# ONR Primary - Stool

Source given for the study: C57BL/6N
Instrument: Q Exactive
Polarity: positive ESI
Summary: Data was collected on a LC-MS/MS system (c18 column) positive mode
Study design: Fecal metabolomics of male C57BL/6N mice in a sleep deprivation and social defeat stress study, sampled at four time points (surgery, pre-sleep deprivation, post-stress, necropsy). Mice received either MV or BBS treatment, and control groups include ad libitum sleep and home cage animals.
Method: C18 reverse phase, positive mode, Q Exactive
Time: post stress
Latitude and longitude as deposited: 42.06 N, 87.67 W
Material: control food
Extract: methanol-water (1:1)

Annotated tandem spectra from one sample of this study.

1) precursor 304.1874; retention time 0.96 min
245.1282: 10
240.1231: 9 (C12H18NO4+)
233.1490: 9 (C10H21N2O4+)
185.0922: 17 (C8H13N2O3+)
173.0922: 48 (C7H13N2O3+)
145.0971: 100 (C6H13N2O2+)
144.0807: 9 (C10H10N+)
132.1018: 23 (C6H14NO2+)
127.0865: 10 (C6H11N2O+)
101.0709: 10 (C4H9N2O+)
100.0756: 36 (C5H10NO+)
86.0965: 40 (C5H12N+)
84.0809: 15 (C5H10N+)
84.0445: 9 (C4H6NO+)
83.0605: 9 (C4H7N2+)
74.0602: 37 (C3H8NO+)
72.0810: 9 (C4H10N+)
70.0654: 10 (C4H8N+)
-> C13H26N3O5+; most likely C13H25N3O5 as [M+H]+. No structure assigned. Confidence 0.96.
Structure candidates for C13H25N3O5 [M+H]+, most likely first: Thr-Ala-Ile, CCC(C)C(NC(=O)C(C)NC(=O)C(N)C(C)O)C(=O)O (8%) | Thr-Ala-Leu, CC(C)CC(NC(=O)C(C)NC(=O)C(N)C(C)O)C(=O)O (5%) | Ala-Thr-Ile, CCC(C)C(NC(=O)C(NC(=O)C(C)N)C(C)O)C(=O)O (3%) | none of these (84%)

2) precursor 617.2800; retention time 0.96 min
510.1918: 4
351.1666: 23 (C16H23N4O5+)
325.3378: 5
304.1894: 10
268.1289: 20 (C12H18N3O4+)
261.2604: 5
224.1403: 4
188.0704: 20 (C11H10NO2+)
157.0973: 18 (C7H13N2O2+)
140.0704: 72 (C7H10NO2+)
112.0756: 100 (C6H10NO+)
72.0810: 4 (C4H10N+)
70.8902: 3
70.0654: 29 (C4H8N+)
-> C25H41N6O12+; most likely C25H40N6O12 as [M+H]+. No structure assigned. Confidence 0.96.
Structure candidates for C25H40N6O12 [M+H]+, most likely first: CC(=O)N1CCCC1C(=O)NC(CCC(N)=O)C(=O)NC(C(=O)NC(CCC(=O)O)C(=O)NC(C(=O)O)C(C)O)C(C)O (in silico) (19%) | none of these (81%)

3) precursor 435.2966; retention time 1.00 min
435.2966: 100 (C23H39N4O4+ (precursor))
391.2708: 37 (C21H35N4O3+)
352.1870: 9
271.2122: 13 (C13H27N4O2+)
261.0543: 8
256.2027: 9 (C13H26N3O2+)
248.1279: 18 (C14H18NO3+)
245.2331: 11 (C12H29N4O+)
197.1279: 10 (C10H17N2O2+)
191.0702: 98 (C11H11O3+)
171.1489: 22 (C9H19N2O+)
147.0441: 48 (C9H7O2+)
129.1386: 42 (C7H17N2+)
112.1121: 32 (C7H14N+)
100.0756: 24 (C5H10NO+)
86.0963: 5 (C5H12N+)
84.0807: 12 (C5H10N+)
72.0811: 5 (C4H10N+)
-> Ion C23H39N4O4+; neutral C23H38N4O4, RDBE 7; structure open.

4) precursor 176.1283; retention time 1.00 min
176.1285: 100 (C8H18NO3+ (precursor))
158.1177: 98 (C8H16NO2+)
158.0929: 14
149.0123: 32
145.0283: 27
140.1069: 80 (C8H14NO+)
131.0012: 11
130.0974: 14
130.0652: 14
117.0335: 12
116.0707: 42 (C5H10NO2+)
103.0754: 23 (C5H11O2+)
87.0805: 28 (C5H11O+)
85.0648: 18 (C5H9O+)
72.0447: 32 (C3H6NO+)
70.0655: 68 (C4H8N+)
69.0702: 35 (C5H9+)
60.0561: 44
-> C8H18NO3+; most likely C8H17NO3 as [M+H]+. No structure assigned. Confidence 0.99.

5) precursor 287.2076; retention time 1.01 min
287.2075: 100 (C13H27N4O3+ (precursor))
270.1811: 15 (C13H24N3O3+)
252.1712: 10 (C13H22N3O2+)
228.1593: 21 (C12H22NO3+)
184.1695: 35 (C11H22NO+)
183.1581: 5
182.1539: 91 (C11H20NO+)
158.0924: 15 (C6H12N3O2+)
130.0974: 26 (C5H12N3O+)
116.0707: 12 (C5H10NO2+)
114.1026: 21 (C5H12N3+)
112.0870: 10 (C5H10N3+)
97.0760: 5 (C5H9N2+)
86.0966: 10 (C5H12N+)
84.0810: 6 (C5H10N+)
72.0810: 17 (C4H10N+)
70.0654: 35 (C4H8N+)
60.0561: 37
-> C13H27N4O3+; most likely C13H26N4O3 as [M+H]+. No structure assigned. Confidence 0.98.

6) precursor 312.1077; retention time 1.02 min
266.1848: 5
266.1018: 7
213.1229: 5
202.0860: 6 (C12H12NO2+)
182.0812: 43 (C9H12NO3+)
165.0547: 61 (C9H9O3+)
147.0439: 11 (C9H7O2+)
137.0791: 6
136.0757: 100 (C8H10NO+)
130.0496: 6 (C5H8NO3+)
123.0439: 14 (C7H7O2+)
119.0494: 9 (C8H7O+)
117.0544: 7 (C5H9O3+)
85.0285: 23 (C4H5O2+)
84.0809: 6 (C5H10N+)
84.0443: 7 (C4H6NO+)
72.0810: 5
70.0654: 12
-> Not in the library, but it fragments like alpha-Glutamyl-Tyrosine (NC(CCC(=O)O)C(=O)NC(Cc1ccc(O)cc1)C(=O)O) offset by +0.9840 = +O -HN. Formula C14H17NO7, [M+H]+. Probably NH replaced by O (such as amide to acid); the site is not known. The formula is firmer than the structure.

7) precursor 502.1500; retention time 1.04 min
308.0901: 53 (C10H18N3O6S+)
293.1121: 6 (C14H17N2O5+)
233.0588: 10
195.0649: 70 (C10H11O4+)
179.0486: 100
162.0218: 64 (C5H8NO3S+)
153.0546: 78 (C8H9O3+)
144.0114: 8 (C5H6NO2S+)
130.0496: 11 (C5H8NO3+)
129.1022: 5 (C6H13N2O+)
116.0168: 5 (C4H6NOS+)
97.0278: 5 (C5H5O2+)
86.0966: 21 (C5H12N+)
84.0809: 12 (C5H10N+)
76.0218: 42 (C2H6NS+)
70.0654: 9 (C4H8N+)
56.0053: 4
-> C20H28N3O10S+; most likely C20H27N3O10S as [M+H]+. No structure assigned. Confidence 0.99.

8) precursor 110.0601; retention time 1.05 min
110.0601: 100 (C6H8NO+ (precursor))
105.0033: 5
100.0242: 3
93.0449: 3
92.0495: 30 (C6H6N+)
83.0606: 3
83.0493: 4 (C5H7O+)
82.0653: 7 (C5H8N+)
82.0370: 3
81.0700: 9
81.0336: 27 (C5H5O+)
79.0544: 6
68.9974: 3
67.0546: 16 (C5H7+)
65.0389: 9 (C5H5+)
55.0547: 4 (C4H7+)
55.0183: 3 (C3H3O+)
53.0391: 12 (C4H5+)
-> The ion is C6H8NO+. Confidence 1.00.

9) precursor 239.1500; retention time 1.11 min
239.1512: 62 (C11H19N4O2+ (precursor))
221.1404: 37
221.0922: 13
204.1132: 22 (C11H14N3O+)
180.1014: 4 (C10H14NO2+)
179.1179: 13 (C10H15N2O+)
178.0862: 8 (C10H12NO2+)
175.0867: 10 (C10H11N2O+)
162.0913: 11 (C10H12NO+)
161.1074: 38 (C10H13N2+)
134.0964: 100 (C9H12N+)
126.0550: 28 (C6H8NO2+)
120.0806: 5 (C8H10N+)
119.0603: 12 (C7H7N2+)
108.0444: 30 (C6H6NO+)
84.0808: 12 (C5H10N+)
72.0810: 8 (C4H10N+)
70.0654: 13 (C4H8N+)
-> The ion is C11H19N4O2+. Confidence 0.93.

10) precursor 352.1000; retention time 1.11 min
272.0658: 8
223.1082: 7
208.0608: 8 (C10H10NO4+)
193.0977: 6
192.0658: 3
190.0499: 20 (C10H8NO3+)
162.0550: 100 (C9H8NO2+)
143.1174: 13
120.0809: 33 (C8H10N+)
109.0284: 4 (C6H5O2+)
86.0966: 7 (C5H12N+)
84.0808: 13 (C5H10N+)
84.0447: 3
81.0335: 7 (C5H5O+)
72.0809: 13 (C4H10N+)
70.0655: 11 (C4H8N+)
-> The ion is C16H18NO8+. Confidence 0.99.

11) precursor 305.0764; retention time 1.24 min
305.0764: 91 (C14H13N2O6+ (precursor))
287.0656: 12 (C14H11N2O5+)
276.1225: 14
215.0816: 25 (C12H11N2O2+)
201.0656: 6 (C11H9N2O2+)
199.0499: 12 (C11H7N2O2+)
190.0500: 63 (C10H8NO3+)
189.0659: 6 (C10H9N2O2+)
187.0866: 10 (C11H11N2O+)
185.0920: 14
172.0394: 100 (C10H6NO2+)
144.0807: 76 (C10H10N+)
144.0445: 36 (C9H6NO+)
116.0495: 18 (C8H6N+)
86.0964: 11
84.0810: 5
72.0811: 10
70.0654: 16 (C4H8N+)
-> C14H13N2O6+; most likely C14H12N2O6 as [M+H]+. No structure assigned. Class: Carboxylic acids and derivatives. Confidence 0.94.
Structure candidates for C14H12N2O6 [M+H]+, most likely first: 2-(2-oxo-1,2-dihydroquinoline-4-carboxamido)succinic acid, O=C(O)CC(NC(=O)c1cc(O)nc2ccccc12)C(=O)O (29%) | none of these (71%)

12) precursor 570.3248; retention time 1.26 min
570.3212: 7 (C25H44N7O8+ (precursor))
424.2537: 5 (C20H34N5O5+)
396.2644: 5
310.2114: 7 (C16H28N3O3+)
261.1188: 21 (C9H17N4O5+)
244.0913: 13 (C7H12N6O4+•)
228.1343: 7 (C10H18N3O3+)
227.0677: 5 (C10H7N6O+)
198.1313: 5
197.1284: 83 (C10H17N2O2+)
169.1335: 100 (C9H17N2O+)
147.0763: 24 (C5H11N2O3+)
130.0499: 8 (C5H8NO3+)
86.0965: 35 (C5H12N+)
72.0810: 4
70.0654: 74 (C4H8N+)
-> C25H44N7O8+; most likely C25H43N7O8 as [M+H]+. No structure assigned. Class: Polypeptides. Confidence 0.98.

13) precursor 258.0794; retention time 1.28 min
258.0792: 100 (C11H16NO4S+ (precursor))
240.0183: 4
212.0739: 17 (C10H14NO2S+)
210.0767: 4 (C10H12NO4+)
184.0737: 2
165.0778: 2
164.0705: 58 (C9H10NO2+)
142.0321: 5 (C6H8NOS+)
140.0692: 2
133.0317: 18 (C5H9O2S+)
126.0548: 20 (C6H8NO2+)
124.9998: 5
104.1069: 49
87.0264: 3 (C4H7S+)
86.0966: 8 (C5H12N+)
84.0808: 10 (C5H10N+)
72.0811: 2
70.0654: 4 (C4H8N+)
-> C11H16NO4S+; most likely C11H15NO4S as [M+H]+. No structure assigned. Confidence 0.97.
Structure candidates for C11H15NO4S [M+H]+, most likely first: CSCCC(C(=O)O)n1c(C)cc(O)cc1=O (28%) | CSCCC(C(=O)O)n1ccc(=O)c(O)c1C (8%) | none of these (64%)

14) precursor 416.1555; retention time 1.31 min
218.0810: 17 (C12H12NO3+)
200.0705: 49 (C12H10NO2+)
172.0757: 17 (C11H10NO+)
152.0710: 23 (C8H10NO2+)
145.0495: 40 (C6H9O4+)
134.0600: 17 (C8H8NO+)
127.0391: 84 (C6H7O3+)
110.0600: 100 (C6H8NO+)
109.0283: 20 (C6H5O2+)
103.0390: 51 (C4H7O3+)
99.0440: 12 (C5H7O2+)
97.0283: 18 (C5H5O2+)
86.0966: 39 (C5H12N+)
85.0285: 47 (C4H5O2+)
84.0808: 11 (C5H10N+)
72.0811: 14 (C4H10N+)
70.0654: 14 (C4H8N+)
69.0337: 13 (C4H5O+)
-> C18H26NO10+; most likely C18H25NO10 as [M+H]+. No structure assigned. Class: Saccharolipids. Confidence 0.99.
Structure candidates for C18H25NO10 [M+H]+, most likely first: CC(O)(CC(=O)O)CC(=O)OCC1OC(Oc2ccc(N)cc2)C(O)C(O)C1O (in silico) (10%) | none of these (90%)

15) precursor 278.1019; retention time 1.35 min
278.1018: 50 (C14H16NO5+ (precursor))
233.1001: 6
232.0968: 100 (C13H14NO3+)
231.1129: 4
219.0847: 10
218.0813: 52 (C12H12NO3+)
191.0894: 3
190.0862: 22 (C11H12NO2+)
186.0913: 19 (C12H12NO+)
149.0711: 3
149.0597: 7 (C9H9O2+)
146.0600: 10 (C9H8NO+)
132.0442: 9 (C8H6NO+)
131.0491: 40 (C9H7O+)
130.0499: 4
120.0807: 36 (C8H10N+)
107.0491: 15 (C7H7O+)
103.0542: 31 (C8H7+)
-> The ion is C14H16NO5+. Confidence 1.00.

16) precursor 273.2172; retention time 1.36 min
273.2170: 52 (C14H29N2O3+ (precursor))
256.1908: 5 (C14H26NO3+)
228.1956: 3
213.1234: 3
210.1852: 19 (C13H24NO+)
192.1377: 5 (C12H18NO+)
174.0876: 6
147.1129: 7 (C6H15N2O2+)
144.1385: 8 (C8H18NO+)
135.0809: 4
130.0863: 61 (C6H12NO2+)
98.0601: 5 (C5H8NO+)
86.0965: 6 (C5H12N+)
86.0601: 3
84.0809: 100 (C5H10N+)
70.0655: 4 (C4H8N+)
-> C14H29N2O3+; most likely C14H28N2O3 as [M+H]+. No structure assigned. Confidence 0.98.
Structure candidates for C14H28N2O3 [M+H]+, most likely first: Lys-C8:0, CCCCCCCC(=O)NC(CCCCN)C(=O)O (30%) | N(6)-(Octanoyl)lysine, CCCCCCCC(=O)NCCCCC(N)C(=O)O (11%) | none of these (59%)

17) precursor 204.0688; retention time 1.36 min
204.0688: 47 (C8H14NO3S+ (precursor))
188.0703: 20
158.0633: 25 (C7H12NOS+)
147.0440: 30
133.0318: 100 (C5H9O2S+)
130.0501: 50 (C5H8NO3+)
129.1388: 36
120.0808: 30 (C8H10N+)
112.1121: 39 (C7H14N+)
110.0601: 100 (C6H8NO+)
104.0528: 34 (C4H10NS+)
102.0551: 29 (C4H8NO2+)
96.0444: 19 (C5H6NO+)
89.0421: 24 (C4H9S+)
88.0394: 39 (C3H6NO2+)
82.0653: 24 (C5H8N+)
61.0111: 65 (C2H5S+)
56.0500: 36 (C3H6N+)
-> Best ion formula, uncertain: C8H14NO3S+. Confidence 0.74.

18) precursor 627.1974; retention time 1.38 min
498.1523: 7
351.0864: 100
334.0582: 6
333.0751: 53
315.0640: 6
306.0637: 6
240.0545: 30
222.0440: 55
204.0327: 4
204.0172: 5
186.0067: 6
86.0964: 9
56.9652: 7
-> Unassigned.

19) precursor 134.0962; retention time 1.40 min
134.0964: 100 (C9H12N+ (precursor))
123.0791: 6
117.0696: 4 (C9H9+)
113.0293: 2
112.0216: 4
107.0854: 2 (C8H11+)
107.0492: 5
106.0651: 17 (C7H8N+)
105.0700: 6 (C8H9+)
105.0336: 2
93.0699: 2 (C7H9+)
91.0542: 3 (C7H7+)
88.0393: 2
87.0264: 4
80.0496: 6 (C5H6N+)
79.0545: 5 (C6H7+)
74.0239: 4
61.0111: 3
-> The ion is C9H12N+. Confidence 1.00.

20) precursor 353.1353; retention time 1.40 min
308.1963: 6
278.1024: 11 (C14H16NO5+)
272.0656: 4
232.0966: 15 (C13H14NO3+)
186.0908: 10 (C12H12NO+)
166.0863: 57 (C9H12NO2+)
162.0555: 9 (C9H8NO2+)
142.0499: 36 (C6H8NO3+)
136.0754: 6 (C8H10NO+)
131.0492: 7 (C9H7O+)
130.0493: 4 (C5H8NO3+)
120.0808: 100 (C8H10N+)
114.0550: 25 (C5H8NO2+)
110.0711: 8
96.0444: 5 (C5H6NO+)
84.0808: 6 (C5H10N+)
84.0446: 10 (C4H6NO+)
-> C16H21N2O7+; most likely C16H20N2O7 as [M+H]+. No structure assigned. Confidence 0.98.
Structure candidates for C16H20N2O7 [M+H]+, most likely first: O=C(O)CNC(CCC(=O)NC(Cc1ccccc1)C(=O)O)C(=O)O (in silico) (13%) | O=C(O)CNC(=O)CCC(NC(Cc1ccccc1)C(=O)O)C(=O)O (in silico) (5%) | none of these (82%)

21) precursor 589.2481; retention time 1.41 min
295.1287: 50 (C14H19N2O5+)
278.1026: 4 (C14H16NO5+)
276.1177: 3
232.0966: 11 (C13H14NO3+)
186.0917: 10 (C12H12NO+)
167.0887: 4
166.0863: 100 (C9H12NO2+)
130.0500: 6 (C5H8NO3+)
129.1019: 3
120.0808: 89 (C8H10N+)
84.0446: 12 (C4H6NO+)
-> The ion is C28H37N4O10+. Confidence 1.00.

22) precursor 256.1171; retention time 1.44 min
256.1173: 24 (C12H18NO5+ (precursor))
239.1104: 5
238.1073: 100 (C12H16NO4+)
197.1106: 11
192.1020: 43 (C11H14NO2+)
136.0393: 5 (C7H6NO2+)
129.1384: 6
127.0324: 9
112.1119: 6 (C7H14N+)
84.0807: 7 (C5H10N+)
72.0810: 7 (C4H10N+)
-> C12H18NO5+; most likely C12H17NO5 as [M+H]+. No structure assigned. Confidence 0.95.

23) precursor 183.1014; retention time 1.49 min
183.1020: 33 (C10H15O3+ (precursor))
166.0858: 15
165.0908: 15 (C10H13O2+)
155.1066: 19 (C9H15O2+)
138.0914: 14
137.0960: 12 (C9H13O+)
137.0598: 9 (C8H9O2+)
136.0757: 11
133.0284: 10
127.0753: 18 (C7H11O2+)
125.0599: 19 (C7H9O2+)
124.0759: 22
123.0805: 25 (C8H11O+)
109.0644: 11 (C7H9O+)
99.0441: 100 (C5H7O2+)
95.0855: 13 (C7H11+)
71.0494: 12 (C4H7O+)
58.0656: 17
-> The ion is C10H15O3+. Confidence 1.00.

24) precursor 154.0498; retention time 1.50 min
154.0500: 12 (C7H8NO3+ (precursor))
140.0343: 100 (C6H6NO3+)
131.9742: 7
113.9637: 16
112.0393: 46 (C5H6NO2+)
90.9479: 4
72.9374: 9
-> C7H8NO3+; most likely C7H7NO3 as [M+H]+. No structure assigned. Confidence 0.98.
Structure candidates for C7H7NO3 [M+H]+, most likely first: methyl 3-hydroxypyridine-2-carboxylate, COC(=O)c1ncccc1O (9%) | methyl 5-hydroxypyridine-2-carboxylate, COC(=O)c1ccc(O)cn1 (6%) | methyl 4-methylidene-5-oxo-1H-pyrrole-2-carboxylate, C=C1C=C(C(=O)OC)NC1=O (3%) | none of these (82%)

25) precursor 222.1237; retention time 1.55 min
222.1236: 100 (C11H16N3O2+ (precursor))
205.0974: 3 (C11H13N2O2+)
192.0541: 3
178.1217: 2
177.0903: 2
176.0705: 40 (C10H10NO2+)
158.0598: 5 (C10H8NO+)
148.0760: 11 (C9H10NO+)
136.1117: 6 (C9H14N+)
134.0967: 3 (C9H12N+)
132.0446: 2 (C8H6NO+)
130.0653: 22 (C9H8N+)
120.0809: 2
107.0490: 2 (C7H7O+)
87.0441: 6 (C4H7O2+)
84.0807: 2 (C5H10N+)
84.0557: 2
58.0656: 2 (C3H8N+)
-> Best ion formula, uncertain: C11H16N3O2+. Confidence 0.87.

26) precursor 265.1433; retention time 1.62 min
265.1425: 54 (C15H21O4+ (precursor))
247.1327: 42 (C15H19O3+)
203.1066: 52 (C13H15O2+)
201.1274: 43 (C14H17O+)
187.1117: 49 (C13H15O+)
175.1116: 49 (C12H15O+)
175.0754: 100 (C11H11O2+)
165.0911: 48 (C10H13O2+)
161.0961: 46 (C11H13O+)
159.1169: 41 (C12H15+)
159.0805: 40 (C11H11O+)
147.0805: 41 (C10H11O+)
135.0804: 87 (C9H11O+)
122.0713: 33
121.0648: 35 (C8H9O+)
119.0856: 55 (C9H11+)
105.0699: 40 (C8H9+)
95.0492: 37 (C6H7O+)
-> Level 4: C15H21O4+.

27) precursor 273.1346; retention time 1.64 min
273.1351: 86 (C14H17N4O2+ (precursor))
255.1245: 59 (C14H15N4O+)
213.1028: 24 (C13H13N2O+)
175.1191: 17
159.1128: 45
158.0924: 8 (C6H12N3O2+)
147.0440: 100 (C9H7O2+)
142.0862: 55 (C7H12NO2+)
133.0317: 7
130.0862: 22 (C6H12NO2+)
130.0649: 15 (C9H8N+)
128.0704: 24 (C6H10NO2+)
127.0978: 77 (C5H11N4+)
110.0711: 19 (C5H8N3+)
98.0965: 37 (C6H12N+)
97.0285: 6 (C5H5O2+)
84.0809: 75 (C5H10N+)
70.0655: 25 (C4H8N+)
-> C14H17N4O2+; most likely C14H16N4O2 as [M+H]+. No structure assigned. Confidence 0.93.

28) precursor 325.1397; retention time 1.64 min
325.1393: 16 (C15H21N2O6+ (precursor))
265.1548: 23
213.1234: 18 (C10H17N2O3+)
196.0964: 76 (C10H14NO3+)
183.1488: 8
179.0702: 100 (C10H11O3+)
163.0388: 18 (C9H7O3+)
147.0437: 10 (C9H7O2+)
137.0596: 57 (C8H9O2+)
136.0756: 96 (C8H10NO+)
130.0500: 8 (C5H8NO3+)
127.0389: 9 (C6H7O3+)
119.0490: 17 (C8H7O+)
86.0966: 9 (C5H12N+)
85.0286: 36 (C4H5O2+)
84.0809: 16 (C5H10N+)
84.0447: 28 (C4H6NO+)
70.0654: 35 (C4H8N+)
-> C15H21N2O6+; most likely C15H20N2O6 as [M+H]+. No structure assigned. Class: Carboxylic acids and derivatives. Confidence 0.96.
Structure candidates for C15H20N2O6 [M+H]+, most likely first: COC(=O)C(Cc1ccc(O)cc1)NC(=O)CCC(N)C(=O)O (in silico) (20%) | none of these (80%)

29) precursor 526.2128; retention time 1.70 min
365.1056: 15
186.0838: 6
185.0808: 100 (C9H13O4+)
153.0550: 16 (C8H9O3+)
85.0286: 6 (C4H5O2+)
-> C21H36NO14+; most likely C21H32O14 as [M+NH4]+. No structure assigned. Confidence 0.99.
